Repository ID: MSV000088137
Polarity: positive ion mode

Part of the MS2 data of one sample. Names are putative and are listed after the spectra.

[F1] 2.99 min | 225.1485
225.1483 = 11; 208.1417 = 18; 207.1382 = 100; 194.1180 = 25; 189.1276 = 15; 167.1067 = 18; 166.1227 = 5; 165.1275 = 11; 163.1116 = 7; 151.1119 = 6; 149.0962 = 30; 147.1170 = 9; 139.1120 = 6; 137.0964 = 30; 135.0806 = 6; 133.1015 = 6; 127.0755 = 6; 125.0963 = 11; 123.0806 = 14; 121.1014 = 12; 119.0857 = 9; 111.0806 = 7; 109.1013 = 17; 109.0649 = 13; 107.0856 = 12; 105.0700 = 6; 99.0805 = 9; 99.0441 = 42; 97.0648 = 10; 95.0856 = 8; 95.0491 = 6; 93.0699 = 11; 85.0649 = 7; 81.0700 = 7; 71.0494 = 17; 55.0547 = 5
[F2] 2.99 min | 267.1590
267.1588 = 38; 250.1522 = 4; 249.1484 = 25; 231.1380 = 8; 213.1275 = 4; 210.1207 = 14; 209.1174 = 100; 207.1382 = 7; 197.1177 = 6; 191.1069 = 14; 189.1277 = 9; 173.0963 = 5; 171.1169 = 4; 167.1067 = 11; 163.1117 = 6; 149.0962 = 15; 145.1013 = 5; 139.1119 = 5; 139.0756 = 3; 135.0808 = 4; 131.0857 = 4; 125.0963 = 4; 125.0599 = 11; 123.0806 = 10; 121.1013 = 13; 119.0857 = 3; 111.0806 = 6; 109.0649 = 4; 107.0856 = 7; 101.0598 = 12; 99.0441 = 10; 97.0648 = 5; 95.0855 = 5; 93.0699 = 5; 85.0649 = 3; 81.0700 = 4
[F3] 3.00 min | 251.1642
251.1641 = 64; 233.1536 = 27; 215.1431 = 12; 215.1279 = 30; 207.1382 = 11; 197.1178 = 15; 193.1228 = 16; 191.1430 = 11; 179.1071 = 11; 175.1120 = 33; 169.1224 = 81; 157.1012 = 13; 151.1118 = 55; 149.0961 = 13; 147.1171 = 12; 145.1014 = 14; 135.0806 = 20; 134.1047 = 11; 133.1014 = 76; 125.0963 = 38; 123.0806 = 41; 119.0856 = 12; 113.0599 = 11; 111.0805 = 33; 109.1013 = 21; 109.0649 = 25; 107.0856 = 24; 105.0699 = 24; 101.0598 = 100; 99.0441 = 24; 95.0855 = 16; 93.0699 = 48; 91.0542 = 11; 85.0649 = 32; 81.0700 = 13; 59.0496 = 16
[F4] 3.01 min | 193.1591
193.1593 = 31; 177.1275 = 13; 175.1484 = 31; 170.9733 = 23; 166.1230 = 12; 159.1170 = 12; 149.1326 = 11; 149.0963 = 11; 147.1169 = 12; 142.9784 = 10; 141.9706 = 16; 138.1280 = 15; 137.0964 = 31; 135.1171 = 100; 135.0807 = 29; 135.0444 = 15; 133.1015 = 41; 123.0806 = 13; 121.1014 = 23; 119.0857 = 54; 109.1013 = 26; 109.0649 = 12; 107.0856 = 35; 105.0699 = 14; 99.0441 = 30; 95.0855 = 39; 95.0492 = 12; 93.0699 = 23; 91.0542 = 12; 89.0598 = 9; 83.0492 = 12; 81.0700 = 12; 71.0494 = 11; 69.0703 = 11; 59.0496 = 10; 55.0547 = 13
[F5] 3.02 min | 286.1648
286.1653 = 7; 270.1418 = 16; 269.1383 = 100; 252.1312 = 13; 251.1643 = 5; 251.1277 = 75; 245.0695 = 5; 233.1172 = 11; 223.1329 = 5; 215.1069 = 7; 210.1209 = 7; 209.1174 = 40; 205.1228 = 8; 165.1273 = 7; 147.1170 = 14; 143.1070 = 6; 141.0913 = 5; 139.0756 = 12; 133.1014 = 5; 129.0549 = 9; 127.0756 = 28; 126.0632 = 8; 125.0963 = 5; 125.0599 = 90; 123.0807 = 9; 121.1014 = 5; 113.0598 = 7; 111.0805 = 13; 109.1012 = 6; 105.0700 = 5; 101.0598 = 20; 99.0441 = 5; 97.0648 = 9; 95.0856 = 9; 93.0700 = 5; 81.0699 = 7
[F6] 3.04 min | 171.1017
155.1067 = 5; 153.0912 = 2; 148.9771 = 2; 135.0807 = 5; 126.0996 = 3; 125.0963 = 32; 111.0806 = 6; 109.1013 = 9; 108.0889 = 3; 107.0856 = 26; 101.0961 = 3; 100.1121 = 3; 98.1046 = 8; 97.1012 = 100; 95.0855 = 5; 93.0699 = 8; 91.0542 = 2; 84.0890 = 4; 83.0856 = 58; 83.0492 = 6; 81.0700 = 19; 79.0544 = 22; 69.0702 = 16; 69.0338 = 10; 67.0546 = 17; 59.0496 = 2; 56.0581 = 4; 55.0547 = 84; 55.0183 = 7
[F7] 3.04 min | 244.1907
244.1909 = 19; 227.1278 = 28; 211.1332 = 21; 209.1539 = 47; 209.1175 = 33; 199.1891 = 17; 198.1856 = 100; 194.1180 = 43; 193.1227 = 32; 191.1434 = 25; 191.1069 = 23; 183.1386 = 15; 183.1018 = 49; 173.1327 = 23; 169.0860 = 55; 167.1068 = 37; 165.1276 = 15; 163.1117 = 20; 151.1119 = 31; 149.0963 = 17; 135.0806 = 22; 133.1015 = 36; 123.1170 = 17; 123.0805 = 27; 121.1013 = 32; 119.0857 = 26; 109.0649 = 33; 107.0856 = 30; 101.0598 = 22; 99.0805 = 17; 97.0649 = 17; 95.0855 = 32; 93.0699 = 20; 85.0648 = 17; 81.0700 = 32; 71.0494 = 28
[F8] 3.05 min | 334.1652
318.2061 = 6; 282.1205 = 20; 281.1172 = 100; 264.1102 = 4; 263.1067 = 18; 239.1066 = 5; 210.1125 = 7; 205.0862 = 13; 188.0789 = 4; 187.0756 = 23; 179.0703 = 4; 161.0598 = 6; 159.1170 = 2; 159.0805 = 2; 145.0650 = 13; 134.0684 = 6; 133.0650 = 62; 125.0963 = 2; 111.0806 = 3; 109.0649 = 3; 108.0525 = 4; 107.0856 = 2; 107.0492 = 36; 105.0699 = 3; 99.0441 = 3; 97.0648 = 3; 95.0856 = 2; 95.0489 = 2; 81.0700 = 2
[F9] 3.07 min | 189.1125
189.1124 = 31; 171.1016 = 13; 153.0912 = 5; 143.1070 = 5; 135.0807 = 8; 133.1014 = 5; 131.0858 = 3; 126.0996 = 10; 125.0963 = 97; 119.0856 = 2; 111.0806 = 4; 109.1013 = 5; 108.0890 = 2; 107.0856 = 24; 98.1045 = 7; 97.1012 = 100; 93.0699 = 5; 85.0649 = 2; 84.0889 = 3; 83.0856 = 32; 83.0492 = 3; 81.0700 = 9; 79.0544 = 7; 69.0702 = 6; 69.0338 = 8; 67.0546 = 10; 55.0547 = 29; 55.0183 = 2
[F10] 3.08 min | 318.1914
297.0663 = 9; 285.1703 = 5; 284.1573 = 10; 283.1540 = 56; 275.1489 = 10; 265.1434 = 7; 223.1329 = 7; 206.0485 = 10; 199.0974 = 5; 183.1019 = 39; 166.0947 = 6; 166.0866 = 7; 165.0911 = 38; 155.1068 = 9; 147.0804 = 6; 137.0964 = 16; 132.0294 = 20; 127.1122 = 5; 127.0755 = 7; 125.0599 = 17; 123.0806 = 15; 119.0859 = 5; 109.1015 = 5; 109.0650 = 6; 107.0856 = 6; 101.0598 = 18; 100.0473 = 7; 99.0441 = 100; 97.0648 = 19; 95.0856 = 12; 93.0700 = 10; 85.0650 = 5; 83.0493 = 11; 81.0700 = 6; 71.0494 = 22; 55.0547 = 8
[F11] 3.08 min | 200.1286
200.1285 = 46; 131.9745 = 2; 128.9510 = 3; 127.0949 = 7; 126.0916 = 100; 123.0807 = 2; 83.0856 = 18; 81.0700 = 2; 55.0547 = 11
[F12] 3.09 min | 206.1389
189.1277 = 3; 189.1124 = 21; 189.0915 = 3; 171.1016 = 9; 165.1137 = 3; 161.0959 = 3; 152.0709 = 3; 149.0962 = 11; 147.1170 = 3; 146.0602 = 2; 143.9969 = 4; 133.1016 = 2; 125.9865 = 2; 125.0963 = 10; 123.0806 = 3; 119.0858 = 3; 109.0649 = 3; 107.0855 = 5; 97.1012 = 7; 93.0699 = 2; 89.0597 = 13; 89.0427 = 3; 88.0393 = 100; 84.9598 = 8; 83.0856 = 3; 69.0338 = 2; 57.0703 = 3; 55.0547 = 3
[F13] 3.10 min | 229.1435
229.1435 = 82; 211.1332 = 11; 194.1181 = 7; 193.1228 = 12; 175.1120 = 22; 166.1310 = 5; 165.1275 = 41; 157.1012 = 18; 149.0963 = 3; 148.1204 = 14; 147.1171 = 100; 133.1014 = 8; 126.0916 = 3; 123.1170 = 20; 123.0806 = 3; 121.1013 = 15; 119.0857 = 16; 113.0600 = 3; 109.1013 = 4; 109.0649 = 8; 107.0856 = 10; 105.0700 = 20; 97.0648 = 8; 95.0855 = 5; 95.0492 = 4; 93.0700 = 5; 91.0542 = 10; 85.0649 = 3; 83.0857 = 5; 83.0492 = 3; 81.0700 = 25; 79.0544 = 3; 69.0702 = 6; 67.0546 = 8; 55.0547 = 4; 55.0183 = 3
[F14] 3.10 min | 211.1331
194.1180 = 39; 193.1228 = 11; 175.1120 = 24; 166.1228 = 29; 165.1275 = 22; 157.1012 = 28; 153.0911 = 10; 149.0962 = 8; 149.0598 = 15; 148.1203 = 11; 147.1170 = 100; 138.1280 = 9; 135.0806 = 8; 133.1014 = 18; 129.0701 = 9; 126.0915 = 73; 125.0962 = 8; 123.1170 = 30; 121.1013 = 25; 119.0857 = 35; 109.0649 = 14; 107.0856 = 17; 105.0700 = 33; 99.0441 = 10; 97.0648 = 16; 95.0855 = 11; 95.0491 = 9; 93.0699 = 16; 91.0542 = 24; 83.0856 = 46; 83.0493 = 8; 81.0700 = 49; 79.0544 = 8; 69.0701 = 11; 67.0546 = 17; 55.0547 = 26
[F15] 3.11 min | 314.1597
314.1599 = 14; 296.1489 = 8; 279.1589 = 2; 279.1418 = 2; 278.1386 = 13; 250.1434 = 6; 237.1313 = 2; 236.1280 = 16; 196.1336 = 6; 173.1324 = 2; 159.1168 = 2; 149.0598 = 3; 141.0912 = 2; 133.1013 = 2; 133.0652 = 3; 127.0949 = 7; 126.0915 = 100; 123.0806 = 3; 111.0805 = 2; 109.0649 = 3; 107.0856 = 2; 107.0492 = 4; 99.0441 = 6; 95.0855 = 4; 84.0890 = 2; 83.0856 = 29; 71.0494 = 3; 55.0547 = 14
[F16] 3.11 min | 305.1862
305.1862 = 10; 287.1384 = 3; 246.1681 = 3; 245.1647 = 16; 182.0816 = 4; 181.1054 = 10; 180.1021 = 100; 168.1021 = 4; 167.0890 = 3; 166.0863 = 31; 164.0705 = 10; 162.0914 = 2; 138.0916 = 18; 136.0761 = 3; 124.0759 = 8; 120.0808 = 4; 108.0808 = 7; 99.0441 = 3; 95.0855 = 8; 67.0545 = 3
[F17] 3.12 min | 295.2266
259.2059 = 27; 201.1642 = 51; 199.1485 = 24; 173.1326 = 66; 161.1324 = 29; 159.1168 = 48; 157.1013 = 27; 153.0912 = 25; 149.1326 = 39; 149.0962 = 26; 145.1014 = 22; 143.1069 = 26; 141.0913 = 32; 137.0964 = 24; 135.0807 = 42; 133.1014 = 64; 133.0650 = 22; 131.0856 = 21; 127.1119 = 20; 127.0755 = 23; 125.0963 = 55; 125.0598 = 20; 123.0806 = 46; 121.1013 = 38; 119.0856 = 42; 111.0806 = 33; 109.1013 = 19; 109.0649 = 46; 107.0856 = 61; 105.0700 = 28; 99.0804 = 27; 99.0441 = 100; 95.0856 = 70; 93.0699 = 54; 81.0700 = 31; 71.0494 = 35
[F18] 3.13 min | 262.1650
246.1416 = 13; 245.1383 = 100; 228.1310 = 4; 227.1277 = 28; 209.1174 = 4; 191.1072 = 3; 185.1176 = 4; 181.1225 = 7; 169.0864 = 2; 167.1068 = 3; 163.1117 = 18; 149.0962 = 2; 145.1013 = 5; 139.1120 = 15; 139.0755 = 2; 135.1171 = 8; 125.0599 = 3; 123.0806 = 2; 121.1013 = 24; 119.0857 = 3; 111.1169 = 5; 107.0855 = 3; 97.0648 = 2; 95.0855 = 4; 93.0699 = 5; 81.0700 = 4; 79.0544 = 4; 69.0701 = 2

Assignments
F1 (225.1485): Composition C13H21O3+; not identified further.
Annotated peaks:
  225.1483 = precursor
  207.1382 = C13H19O2+
  189.1276 = C13H17O+
  167.1067 = C10H15O2+
  165.1275 = C11H17O+
  163.1116 = C11H15O+
  151.1119 = C10H15O+
  149.0962 = C10H13O+
  147.1170 = C11H15+
  139.1120 = C9H15O+
  137.0964 = C9H13O+
  135.0806 = C9H11O+
  133.1015 = C10H13+
  127.0755 = C7H11O2+
  125.0963 = C8H13O+
  123.0806 = C8H11O+
  121.1014 = C9H13+
  119.0857 = C9H11+
  111.0806 = C7H11O+
  109.1013 = C8H13+
  109.0649 = C7H9O+
  107.0856 = C8H11+
  105.0700 = C8H9+
  99.0805 = C6H11O+
  99.0441 = C5H7O2+
  97.0648 = C6H9O+
  95.0856 = C7H11+
  95.0491 = C6H7O+
  93.0699 = C7H9+
  85.0649 = C5H9O+
  81.0700 = C6H9+
  71.0494 = C4H7O+
  55.0547 = C4H7+
F2 (267.1590): Composition C15H23O4+; not identified further.
Annotated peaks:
  267.1588 = precursor
  249.1484 = C15H21O3+
  231.1380 = C15H19O2+
  209.1174 = C12H17O3+
  207.1382 = C13H19O2+
  197.1177 = C11H17O3+
  191.1069 = C12H15O2+
  189.1277 = C13H17O+
  173.0963 = C12H13O+
  171.1169 = C13H15+
  167.1067 = C10H15O2+
  163.1117 = C11H15O+
  149.0962 = C10H13O+
  145.1013 = C11H13+
  139.1119 = C9H15O+
  125.0963 = C8H13O+
  125.0599 = C7H9O2+
  123.0806 = C8H11O+
  121.1013 = C9H13+
  111.0806 = C7H11O+
  109.0649 = C7H9O+
  107.0856 = C8H11+
  101.0598 = C5H9O2+
  99.0441 = C5H7O2+
  97.0648 = C6H9O+
  95.0855 = C7H11+
  93.0699 = C7H9+
F3 (251.1642): Composition C15H23O3+; not identified further.
Annotated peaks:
  251.1641 = precursor
  233.1536 = C15H21O2+
  215.1431 = C15H19O+
  207.1382 = C13H19O2+
  197.1178 = C11H17O3+
  193.1228 = C12H17O2+
  191.1430 = C13H19O+
  179.1071 = C11H15O2+
  175.1120 = C12H15O+
  169.1224 = C10H17O2+
  157.1012 = C12H13+
  151.1118 = C10H15O+
  149.0961 = C10H13O+
  147.1171 = C11H15+
  145.1014 = C11H13+
  135.0806 = C9H11O+
  133.1014 = C10H13+
  125.0963 = C8H13O+
  123.0806 = C8H11O+
  119.0856 = C9H11+
  113.0599 = C6H9O2+
  111.0805 = C7H11O+
  109.1013 = C8H13+
  109.0649 = C7H9O+
  107.0856 = C8H11+
  105.0699 = C8H9+
  101.0598 = C5H9O2+
  99.0441 = C5H7O2+
  95.0855 = C7H11+
  93.0699 = C7H9+
  91.0542 = C7H7+
  85.0649 = C5H9O+
  81.0700 = C6H9+
  59.0496 = C3H7O+
F4 (193.1591): Composition C13H21O+; not identified further.
Annotated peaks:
  193.1593 = precursor
  177.1275 = C12H17O+
  175.1484 = C13H19+
  159.1170 = C12H15+
  149.1326 = C11H17+
  149.0963 = C10H13O+
  147.1169 = C11H15+
  137.0964 = C9H13O+
  135.1171 = C10H15+
  135.0807 = C9H11O+
  133.1015 = C10H13+
  123.0806 = C8H11O+
  121.1014 = C9H13+
  119.0857 = C9H11+
  109.1013 = C8H13+
  109.0649 = C7H9O+
  107.0856 = C8H11+
  105.0699 = C8H9+
  95.0855 = C7H11+
  95.0492 = C6H7O+
  93.0699 = C7H9+
  91.0542 = C7H7+
  83.0492 = C5H7O+
  81.0700 = C6H9+
  71.0494 = C4H7O+
  69.0703 = C5H9+
  59.0496 = C3H7O+
  55.0547 = C4H7+
F5 (286.1648): C14H24NO5+; most likely C14H20O5 as [M+NH4]+. No structure assigned.
Structure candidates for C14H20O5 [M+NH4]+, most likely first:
  47% CC1(C2CCC(C3(C)CCC(=O)O3)O2)CCC(=O)O1
  53% something else
Annotated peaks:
  286.1653 = precursor
  269.1383 = C14H21O5+
  251.1277 = C14H19O4+
  233.1172 = C14H17O3+
  223.1329 = C13H19O3+
  215.1069 = C14H15O2+
  209.1174 = C12H17O3+
  205.1228 = C13H17O2+
  165.1273 = C11H17O+
  147.1170 = C11H15+
  143.1070 = C8H15O2+
  141.0913 = C8H13O2+
  139.0756 = C8H11O2+
  133.1014 = C10H13+
  129.0549 = C6H9O3+
  127.0756 = C7H11O2+
  125.0963 = C8H13O+
  125.0599 = C7H9O2+
  123.0807 = C8H11O+
  121.1014 = C9H13+
  113.0598 = C6H9O2+
  111.0805 = C7H11O+
  109.1012 = C8H13+
  105.0700 = C8H9+
  101.0598 = C5H9O2+
  99.0441 = C5H7O2+
  97.0648 = C6H9O+
  95.0856 = C7H11+
  93.0700 = C7H9+
  81.0699 = C6H9+
F6 (171.1017): Composition C9H15O3+; not identified further. Likely class: Lactones.
Annotated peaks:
  135.0807 = C9H11O+
  125.0963 = C8H13O+
  111.0806 = C7H11O+
  109.1013 = C8H13+
  107.0856 = C8H11+
  97.1012 = C7H13+
  95.0855 = C7H11+
  93.0699 = C7H9+
  83.0856 = C6H11+
  83.0492 = C5H7O+
  81.0700 = C6H9+
  79.0544 = C6H7+
  69.0702 = C5H9+
  69.0338 = C4H5O+
  67.0546 = C5H7+
  55.0547 = C4H7+
  55.0183 = C3H3O+
F7 (244.1907): Composition C13H26NO3+; not identified further.
Annotated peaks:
  244.1909 = precursor
  209.1539 = C13H21O2+
  198.1856 = C12H24NO+
  191.1434 = C13H19O+
  183.1386 = C11H19O2+
  173.1327 = C13H17+
  167.1068 = C10H15O2+
  165.1276 = C11H17O+
  163.1117 = C11H15O+
  151.1119 = C10H15O+
  149.0963 = C10H13O+
  133.1015 = C10H13+
  123.1170 = C9H15+
  123.0805 = C8H11O+
  121.1013 = C9H13+
  119.0857 = C9H11+
  109.0649 = C7H9O+
  107.0856 = C8H11+
  101.0598 = C5H9O2+
  99.0805 = C6H11O+
  97.0649 = C6H9O+
  95.0855 = C7H11+
  93.0699 = C7H9+
  85.0648 = C5H9O+
  81.0700 = C6H9+
  71.0494 = C4H7O+
F8 (334.1652): C18H24NO5+; most likely C18H20O5 as [M+NH4]+. No structure assigned.
Annotated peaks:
  281.1172 = C18H17O3+
  263.1067 = C18H15O2+
  239.1066 = C16H15O2+
  210.1125 = C11H16NO3+
  205.0862 = C12H13O3+
  187.0756 = C12H11O2+
  161.0598 = C10H9O2+
  145.0650 = C10H9O+
  133.0650 = C9H9O+
  107.0492 = C7H7O+
F9 (189.1125): Composition C9H17O4+; not identified further. May be an in-source fragment.
Annotated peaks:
  189.1124 = precursor
  171.1016 = C9H15O3+
  153.0912 = C9H13O2+
  143.1070 = C8H15O2+
  135.0807 = C9H11O+
  125.0963 = C8H13O+
  111.0806 = C7H11O+
  109.1013 = C8H13+
  107.0856 = C8H11+
  97.1012 = C7H13+
  93.0699 = C7H9+
  83.0856 = C6H11+
  81.0700 = C6H9+
  79.0544 = C6H7+
  69.0702 = C5H9+
  69.0338 = C4H5O+
  67.0546 = C5H7+
  55.0547 = C4H7+
F10 (318.1914): Composition C15H28NO6+; not identified further.
Annotated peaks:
  283.1540 = C15H23O5+
  275.1489 = C13H23O6+
  265.1434 = C15H21O4+
  223.1329 = C13H19O3+
  199.0974 = C10H15O4+
  183.1019 = C10H15O3+
  166.0866 = C9H12NO2+
  165.0911 = C10H13O2+
  155.1068 = C9H15O2+
  147.0804 = C10H11O+
  137.0964 = C9H13O+
  127.1122 = C8H15O+
  127.0755 = C7H11O2+
  125.0599 = C7H9O2+
  123.0806 = C8H11O+
  119.0859 = C9H11+
  109.1015 = C8H13+
  109.0650 = C7H9O+
  107.0856 = C8H11+
  101.0598 = C5H9O2+
  99.0441 = C5H7O2+
  97.0648 = C6H9O+
  95.0856 = C7H11+
  93.0700 = C7H9+
  85.0650 = C5H9O+
  83.0493 = C5H7O+
  81.0700 = C6H9+
  71.0494 = C4H7O+
  55.0547 = C4H7+
F11 (200.1286): C10H18NO3+; most likely C10H17NO3 as [M+H]+. No structure assigned.
Annotated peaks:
  200.1285 = precursor
  126.0916 = C7H12NO+
  83.0856 = C6H11+
  55.0547 = C4H7+
F12 (206.1389): Composition C9H20NO4+; not identified further.
Structure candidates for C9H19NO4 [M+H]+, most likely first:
  13% 2-(2-butoxyethoxy)ethyl carbamate, CCCCOCCOCCOC(N)=O
  87% something else
Annotated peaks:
  189.1124 = C9H17O4+
  171.1016 = C9H15O3+
  125.0963 = C8H13O+
  107.0855 = C8H11+
  97.1012 = C7H13+
  89.0597 = C4H9O2+
  88.0393 = C3H6NO2+
F13 (229.1435): Level 3: C12H20O4 | [M+H]+ | FA 12:2;O2 or isomer.
Annotated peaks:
  229.1435 = precursor
  193.1228 = C12H17O2+
  175.1120 = C12H15O+
  165.1275 = C11H17O+
  157.1012 = C12H13+
  147.1171 = C11H15+
  133.1014 = C10H13+
  123.1170 = C9H15+
  123.0806 = C8H11O+
  121.1013 = C9H13+
  119.0857 = C9H11+
  113.0600 = C6H9O2+
  109.1013 = C8H13+
  109.0649 = C7H9O+
  107.0856 = C8H11+
  105.0700 = C8H9+
  97.0648 = C6H9O+
  95.0855 = C7H11+
  95.0492 = C6H7O+
  93.0700 = C7H9+
  91.0542 = C7H7+
  85.0649 = C5H9O+
  83.0857 = C6H11+
  83.0492 = C5H7O+
  81.0700 = C6H9+
  79.0544 = C6H7+
  69.0702 = C5H9+
  67.0546 = C5H7+
  55.0547 = C4H7+
  55.0183 = C3H3O+
F14 (211.1331): Composition C12H19O3+; not identified further.
Annotated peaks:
  193.1228 = C12H17O2+
  175.1120 = C12H15O+
  165.1275 = C11H17O+
  157.1012 = C12H13+
  153.0911 = C9H13O2+
  149.0962 = C10H13O+
  149.0598 = C9H9O2+
  147.1170 = C11H15+
  135.0806 = C9H11O+
  133.1014 = C10H13+
  129.0701 = C10H9+
  125.0962 = C8H13O+
  123.1170 = C9H15+
  121.1013 = C9H13+
  119.0857 = C9H11+
  109.0649 = C7H9O+
  107.0856 = C8H11+
  105.0700 = C8H9+
  99.0441 = C5H7O2+
  97.0648 = C6H9O+
  95.0855 = C7H11+
  95.0491 = C6H7O+
  93.0699 = C7H9+
  91.0542 = C7H7+
  83.0856 = C6H11+
  83.0493 = C5H7O+
  81.0700 = C6H9+
  79.0544 = C6H7+
  69.0701 = C5H9+
  67.0546 = C5H7+
  55.0547 = C4H7+
F15 (314.1597): Composition C15H24NO6+; not identified further. Likely class: Carboxylic acids and derivatives.
Annotated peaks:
  314.1599 = precursor
  296.1489 = C15H22NO5+
  278.1386 = C15H20NO4+
  250.1434 = C14H20NO3+
  236.1280 = C13H18NO3+
  196.1336 = C11H18NO2+
  126.0915 = C7H12NO+
  107.0492 = C7H7O+
  99.0441 = C5H7O2+
  83.0856 = C6H11+
  55.0547 = C4H7+
F16 (305.1862): Composition C17H25N2O3+; not identified further.
Annotated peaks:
  305.1862 = precursor
  245.1647 = C15H21N2O+
  180.1021 = C10H14NO2+
  168.1021 = C9H14NO2+
  166.0863 = C9H12NO2+
  164.0705 = C9H10NO2+
  138.0916 = C8H12NO+
  124.0759 = C7H10NO+
  108.0808 = C7H10N+
  95.0855 = C7H11+
F17 (295.2266): Composition C18H31O3+; not identified further.
Annotated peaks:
  259.2059 = C18H27O+
  201.1642 = C15H21+
  199.1485 = C15H19+
  161.1324 = C12H17+
  159.1168 = C12H15+
  157.1013 = C12H13+
  153.0912 = C9H13O2+
  149.1326 = C11H17+
  149.0962 = C10H13O+
  145.1014 = C11H13+
  143.1069 = C8H15O2+
  141.0913 = C8H13O2+
  137.0964 = C9H13O+
  135.0807 = C9H11O+
  133.1014 = C10H13+
  133.0650 = C9H9O+
  131.0856 = C10H11+
  127.1119 = C8H15O+
  127.0755 = C7H11O2+
  125.0963 = C8H13O+
  125.0598 = C7H9O2+
  123.0806 = C8H11O+
  121.1013 = C9H13+
  119.0856 = C9H11+
  111.0806 = C7H11O+
  109.1013 = C8H13+
  109.0649 = C7H9O+
  107.0856 = C8H11+
  105.0700 = C8H9+
  99.0804 = C6H11O+
  99.0441 = C5H7O2+
  95.0856 = C7H11+
  93.0699 = C7H9+
  81.0700 = C6H9+
  71.0494 = C4H7O+
F18 (262.1650): Composition C12H24NO5+; not identified further.
Annotated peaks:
  245.1383 = C12H21O5+
  227.1277 = C12H19O4+
  181.1225 = C11H17O2+
  163.1117 = C11H15O+
  145.1013 = C11H13+
  139.1120 = C9H15O+
  135.1171 = C10H15+
  121.1013 = C9H13+
  111.1169 = C8H15+
  93.0699 = C7H9+
  79.0544 = C6H7+
